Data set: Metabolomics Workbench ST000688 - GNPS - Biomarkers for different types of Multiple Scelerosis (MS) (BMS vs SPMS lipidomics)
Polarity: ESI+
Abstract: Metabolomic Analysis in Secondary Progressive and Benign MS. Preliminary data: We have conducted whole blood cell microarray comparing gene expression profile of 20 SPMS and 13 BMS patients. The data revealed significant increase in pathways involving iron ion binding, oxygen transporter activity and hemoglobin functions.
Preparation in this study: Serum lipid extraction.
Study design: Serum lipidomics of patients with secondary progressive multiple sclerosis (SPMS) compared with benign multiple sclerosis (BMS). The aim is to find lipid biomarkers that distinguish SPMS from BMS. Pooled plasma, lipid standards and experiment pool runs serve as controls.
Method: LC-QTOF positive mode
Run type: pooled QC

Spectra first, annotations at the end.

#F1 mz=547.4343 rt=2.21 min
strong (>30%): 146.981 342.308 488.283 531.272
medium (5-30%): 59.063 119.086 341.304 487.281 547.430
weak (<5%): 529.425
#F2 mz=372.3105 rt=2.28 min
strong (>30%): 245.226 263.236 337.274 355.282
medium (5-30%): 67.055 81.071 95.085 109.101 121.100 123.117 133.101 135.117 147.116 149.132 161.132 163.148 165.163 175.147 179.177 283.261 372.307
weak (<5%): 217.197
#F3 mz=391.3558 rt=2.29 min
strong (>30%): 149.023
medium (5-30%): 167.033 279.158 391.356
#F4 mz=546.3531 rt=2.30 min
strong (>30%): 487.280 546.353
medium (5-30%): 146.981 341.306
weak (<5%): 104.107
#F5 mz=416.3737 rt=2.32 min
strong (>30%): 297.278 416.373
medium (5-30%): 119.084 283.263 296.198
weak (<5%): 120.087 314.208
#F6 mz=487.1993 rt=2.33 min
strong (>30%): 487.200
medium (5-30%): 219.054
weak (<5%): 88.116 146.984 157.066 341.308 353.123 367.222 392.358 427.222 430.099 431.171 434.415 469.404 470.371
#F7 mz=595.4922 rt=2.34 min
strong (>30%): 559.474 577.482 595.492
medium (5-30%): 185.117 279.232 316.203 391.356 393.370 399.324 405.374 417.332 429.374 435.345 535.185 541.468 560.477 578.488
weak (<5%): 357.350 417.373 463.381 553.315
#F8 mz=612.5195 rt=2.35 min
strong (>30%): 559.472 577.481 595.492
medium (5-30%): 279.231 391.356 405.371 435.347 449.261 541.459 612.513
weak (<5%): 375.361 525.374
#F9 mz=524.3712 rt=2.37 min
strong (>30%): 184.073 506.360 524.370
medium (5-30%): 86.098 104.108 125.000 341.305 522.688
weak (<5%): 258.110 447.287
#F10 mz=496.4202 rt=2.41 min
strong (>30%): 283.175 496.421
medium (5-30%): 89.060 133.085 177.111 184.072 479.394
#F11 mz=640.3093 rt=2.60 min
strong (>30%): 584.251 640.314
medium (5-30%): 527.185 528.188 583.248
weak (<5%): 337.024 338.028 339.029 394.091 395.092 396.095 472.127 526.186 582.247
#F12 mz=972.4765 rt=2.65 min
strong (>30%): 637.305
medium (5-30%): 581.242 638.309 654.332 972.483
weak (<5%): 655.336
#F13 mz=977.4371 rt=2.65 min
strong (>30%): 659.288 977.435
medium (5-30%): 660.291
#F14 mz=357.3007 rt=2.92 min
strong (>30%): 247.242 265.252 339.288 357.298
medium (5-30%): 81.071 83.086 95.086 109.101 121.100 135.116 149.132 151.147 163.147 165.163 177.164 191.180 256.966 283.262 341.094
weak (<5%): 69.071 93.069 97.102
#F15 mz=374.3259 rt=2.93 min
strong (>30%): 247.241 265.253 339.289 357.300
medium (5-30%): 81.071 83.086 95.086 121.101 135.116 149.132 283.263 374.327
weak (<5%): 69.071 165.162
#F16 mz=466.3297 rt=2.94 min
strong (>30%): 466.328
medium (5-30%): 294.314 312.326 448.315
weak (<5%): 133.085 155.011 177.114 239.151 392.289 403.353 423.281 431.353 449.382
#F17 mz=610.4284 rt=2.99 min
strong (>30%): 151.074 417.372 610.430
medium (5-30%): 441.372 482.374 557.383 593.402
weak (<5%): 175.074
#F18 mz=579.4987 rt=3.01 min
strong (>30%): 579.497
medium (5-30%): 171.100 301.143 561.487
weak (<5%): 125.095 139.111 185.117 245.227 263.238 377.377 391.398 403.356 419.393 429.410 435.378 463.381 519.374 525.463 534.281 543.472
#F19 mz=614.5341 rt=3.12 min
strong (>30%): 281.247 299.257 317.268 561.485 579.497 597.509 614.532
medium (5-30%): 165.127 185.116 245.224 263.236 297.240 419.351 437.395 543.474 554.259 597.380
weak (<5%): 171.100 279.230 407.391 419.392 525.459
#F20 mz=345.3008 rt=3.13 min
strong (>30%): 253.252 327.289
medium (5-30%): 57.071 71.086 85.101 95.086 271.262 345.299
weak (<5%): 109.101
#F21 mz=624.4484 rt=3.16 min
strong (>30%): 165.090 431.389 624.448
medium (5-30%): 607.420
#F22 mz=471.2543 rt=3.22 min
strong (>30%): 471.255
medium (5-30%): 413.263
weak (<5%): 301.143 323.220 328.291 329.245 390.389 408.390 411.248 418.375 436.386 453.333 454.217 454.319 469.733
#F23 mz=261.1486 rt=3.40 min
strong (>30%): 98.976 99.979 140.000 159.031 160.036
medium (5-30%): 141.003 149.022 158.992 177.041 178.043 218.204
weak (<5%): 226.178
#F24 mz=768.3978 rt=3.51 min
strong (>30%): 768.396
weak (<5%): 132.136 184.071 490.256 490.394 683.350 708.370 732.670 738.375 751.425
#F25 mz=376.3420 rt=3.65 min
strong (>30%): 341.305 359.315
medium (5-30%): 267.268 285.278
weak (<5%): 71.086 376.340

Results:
F1 (547.4343): Unknown.
F2 (372.3105): The ion is C21H42NO4+. Class: Fatty Acyls. Estimated probability 1.00.
Fragment ions: 67.055 = C5H7+; 81.071 = C6H9+; 95.085 = C7H11+; 109.101 = C8H13+; 121.100 = C9H13+; 123.117 = C9H15+; 133.101 = C10H13+; 135.117 = C10H15+; 147.116 = C11H15+; 149.132 = C11H17+; 161.132 = C12H17+; 163.148 = C12H19+; 165.163 = C12H21+; 175.147 = C13H19+; 245.226 = C18H29+; 263.236 = C18H31O+; 283.261 = C18H35O2+ (loss of C3H7NO2); 337.274 = C21H37O3+ (loss of H2O + NH3); 355.282 = C21H39O4+ (loss of NH3); 372.307 = C21H42NO4+ precursor
F3 (391.3558): No annotation.
F4 (546.3531): LPC 18:0, C26H54NO7P, [M+Na]+ (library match). Belongs to lysophosphatidylcholine.
Fragment ions: 104.107 = C5H14NO+; 146.981 = C2H5NaO4P+; 341.306 = C21H41O3+; 487.280 = C23H45NaO7P+ (loss of C3H9N); 546.353 = C26H54NNaO7P+ precursor
F5 (416.3737): The ion is C24H50NO4+.
Fragment ions: 119.084 = C9H11+; 283.263 = C18H35O2+; 297.278 = C19H37O2+; 416.373 = C24H50NO4+ precursor
F6 (487.1993): Not annotated.
F7 (595.4922): The ion is C36H67O6+. May be an in-source fragment of F8.
Fragment ions: 185.117 = C10H17O3+; 279.232 = C18H31O2+; 357.350 = C26H45+; 391.356 = C26H47O2+; 393.370 = C26H49O2+; 405.374 = C27H49O2+; 417.373 = C28H49O2+; 435.345 = C27H47O4+; 559.474 = C36H63O4+ (loss of 2 H2O); 577.482 = C36H65O5+ (loss of H2O); 595.492 = C36H67O6+ precursor
F8 (612.5195): Likely formula C36H66O6 ([M+NH4]+, ion C36H70NO6+).
Fragment ions: 279.231 = C18H31O2+; 375.361 = C26H47O+; 391.356 = C26H47O2+; 405.371 = C27H49O2+; 541.459 = C36H61O3+ (loss of H9NO3); 559.472 = C36H63O4+ (loss of 2 H2O + NH3); 577.481 = C36H65O5+ (loss of H2O + NH3); 595.492 = C36H67O6+ (loss of NH3); 612.513 = C36H70NO6+ precursor
F9 (524.3712): Fragments are those of a lysophosphatidylcholine. Mass fits LPC 18:0, C26H54NO7P, as [M+H]+.
Fragment ions: 104.108 = C5H14NO+; 125.000 = C2H6O4P+; 184.073 = C5H15NO4P+; 258.110 = C8H21NO6P+; 341.305 = C21H41O3+; 447.287 = C23H44O6P+ (loss of C3H11NO); 506.360 = C26H53NO6P+ (loss of H2O); 524.370 = C26H55NO7P+ precursor
F10 (496.4202): Likely formula C26H54O7 ([M+NH4]+, ion C26H58NO7+). Class: Organooxygen compounds.
Fragment ions: 283.175 = C12H27O7+; 479.394 = C26H55O7+ (loss of NH3); 496.421 = C26H58NO7+ precursor
Possible structures for C26H54O7 [M+NH4]+ (probability): 3,6,9,12,15,18-Hexaoxadotriacontan-1-ol, CCCCCCCCCCCCCCOCCOCCOCCOCCOCCOCCO: 0.30; CCCCCCCCCCCCC(C)OCCOCCOCCOCCOCCOCCO (in silico): 0.07; not listed: 0.63
F11 (640.3093): No confident match or formula.
F12 (972.4765): No confident match or formula.
F13 (977.4371): Unknown.
F14 (357.3007): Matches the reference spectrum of MG 18:1: C21H40O4, ion [M+H]+. May be an in-source fragment of F15.
Fragment ions: 83.086 = C6H11+; 93.069 = C7H9+; 95.086 = C7H11+; 109.101 = C8H13+; 121.100 = C9H13+; 135.116 = C10H15+; 149.132 = C11H17+; 151.147 = C11H19+; 165.163 = C12H21+; 177.164 = C13H21+; 191.180 = C14H23+; 247.242 = C18H31+; 265.252 = C18H33O+ (loss of C3H8O3); 283.262 = C18H35O2+ (loss of C3H6O2); 339.288 = C21H39O3+ (loss of H2O); 357.298 = C21H41O4+ precursor
F15 (374.3259): Lipid MG 18:1 (C21H40O4, [M+NH4]+); chains and positions are not fixed. Estimated probability 0.91.
Fragment ions: 83.086 = C6H11+; 95.086 = C7H11+; 121.101 = C9H13+; 135.116 = C10H15+; 149.132 = C11H17+; 247.241 = C18H31+; 265.253 = C18H33O+; 283.263 = C18H35O2+ (loss of C3H9NO2); 339.289 = C21H39O3+ (loss of H2O + NH3); 357.300 = C21H41O4+ (loss of NH3); 374.327 = C21H44NO4+ precursor
F16 (466.3297): Likely formula C23H48NO6P ([M+H]+, ion C23H49NO6P+). Class: Glycerophospholipids.
Fragment ions: 155.011 = C3H8O5P+; 294.314 = C20H40N+; 312.326 = C20H42NO+; 448.315 = C23H47NO5P+ (loss of H2O); 466.328 = C23H49NO6P+ precursor
F17 (610.4284): Likely formula C34H56O8 ([M+NH4]+, ion C34H60NO8+). Class: Prenol lipids.
Fragment ions: 151.074 = C9H11O2+; 175.074 = C11H11O2+; 417.372 = C28H49O2+; 441.372 = C30H49O2+; 482.374 = C32H50O3+•; 557.383 = C34H53O6+ (loss of 2 H2O + NH3); 593.402 = C34H57O8+ (loss of NH3); 610.430 = C34H60NO8+ precursor
Possible structures for C34H56O8 [M+NH4]+ (probability): Cc1c(OC2OC(C(=O)O)C(O)C(O)C2O)cc2c(c1C)OC(C)(CCCC(C)CCCC(C)CCCC(C)C)CC2 (in silico): 0.19; not listed: 0.81
F18 (579.4987): Formula only (level 4): C36H66O5, [M+H]+.
Fragment ions: 125.095 = C8H13O+; 139.111 = C9H15O+; 171.100 = C9H15O3+; 185.117 = C10H17O3+; 245.227 = C18H29+; 263.238 = C18H31O+; 377.377 = C26H49O+; 403.356 = C27H47O2+; 429.410 = C30H53O+; 525.463 = C36H61O2+ (loss of 3 H2O); 561.487 = C36H65O4+ (loss of H2O); 579.497 = C36H67O5+ precursor
F19 (614.5341): Likely formula C36H68O6 ([M+NH4]+, ion C36H72NO6+).
Fragment ions: 165.127 = C11H17O+; 263.236 = C18H31O+; 279.230 = C18H31O2+; 281.247 = C18H33O2+; 297.240 = C18H33O3+; 299.257 = C18H35O3+; 317.268 = C18H37O4+; 543.474 = C36H63O3+ (loss of H9NO3); 561.485 = C36H65O4+ (loss of 2 H2O + NH3); 579.497 = C36H67O5+ (loss of H2O + NH3); 597.509 = C36H69O6+ (loss of NH3); 614.532 = C36H72NO6+ precursor
F20 (345.3008): The ion is C20H41O4+. Class: Glycerolipids. Estimated probability 1.00.
Fragment ions: 71.086 = C5H11+; 85.101 = C6H13+; 95.086 = C7H11+; 109.101 = C8H13+; 253.252 = C17H33O+ (loss of C3H8O3); 271.262 = C17H35O2+ (loss of C3H6O2); 327.289 = C20H39O3+ (loss of H2O); 345.299 = C20H41O4+ precursor
F21 (624.4484): Likely formula C35H58O8 ([M+NH4]+, ion C35H62NO8+). Class: Prenol lipids. Estimated probability 1.00.
Fragment ions: 165.090 = C10H13O2+; 431.389 = C29H51O2+; 607.420 = C35H59O8+ (loss of NH3); 624.448 = C35H62NO8+ precursor
Possible structures for C35H58O8 [M+NH4]+ (probability): Cc1c(C)c2c(c(C)c1OC1OC(C(=O)O)C(O)C(O)C1O)CCC(C)(CCCC(C)CCCC(C)CCCC(C)C)O2 (in silico): 0.23; not listed: 0.77
F22 (471.2543): Unassigned.
F23 (261.1486): Unassigned.
F24 (768.3978): No confident match or formula.
F25 (376.3420): Likely formula C21H42O4 ([M+NH4]+, ion C21H46NO4+). Class: Glycerolipids. Estimated probability 1.00.
Fragment ions: 71.086 = C5H11+; 267.268 = C18H35O+; 285.278 = C18H37O2+ (loss of C3H9NO2); 341.305 = C21H41O3+ (loss of H2O + NH3); 359.315 = C21H43O4+ (loss of NH3); 376.340 = C21H46NO4+ precursor
